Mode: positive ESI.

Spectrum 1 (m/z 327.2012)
Dominant, 40-100% | 89.060 [C4H9O2+]	133.086 [C6H13O3+]
Minor, 0-10% | 64.982	87.044	107.070	177.112 [C8H17O4+]	262.988	305.704	327.198 [C14H31O8+ precursor]
-> Composition C14H31O8+; not identified further. Class: Organooxygen compounds. Confidence 1.00. Observed at 2.2 min.

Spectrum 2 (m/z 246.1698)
Dominant, 40-100% | 85.028 [C4H5O2+]
Intermediate, 10-40% | 187.096 [C9H15O4+ (loss of C3H9N)]	246.170 [C12H24NO4+ precursor]
Minor, 0-10% | 55.071	124.087	222.248
-> Composition C12H24NO4+; not identified further. Confidence 0.96. Observed at 1.5 min.

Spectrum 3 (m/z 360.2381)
Dominant, 40-100% | 146.117 [C7H16NO2+]	360.238 [C18H34NO6+ precursor]
Intermediate, 10-40% | 102.091 [C5H12NO+]	123.117 [C9H15+]
Minor, 0-10% | 81.070 [C6H9+]	84.081 [C5H10N+]	98.917	106.086 [C4H12NO2+]	194.104
-> C18H34NO6+; most likely C18H33NO6 as [M+H]+. No structure assigned. Confidence 0.96. Observed at 2.5 min.
Candidates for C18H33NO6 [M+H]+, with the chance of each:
- 4% COC(=O)CCC(=O)OC1CC(C)(C)N(OCC(C)(C)O)C(C)(C)C1
- 3% CC(C)(O)CON1C(C)(C)CC(OC(=O)CCCC(=O)O)CC1(C)C
- 3% CC1(C)CC(O)CC(C)(C)N1CCOCCOC(=O)CCCC(=O)O (in silico)
- 90% other

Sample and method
Organism: Homo sapiens
Acquired on: Q Exactive
Clinical group: sleep deprivation
Method: C18 positive mode Q Exactive
Time: Visit2
Sampling clock time: 23:15
Material: blood plasma
Extract: methanol-water (4:1)
Study: ONR Primary - Human-Plasma
Keywords: GNPS, metabolomics, sleep, humans
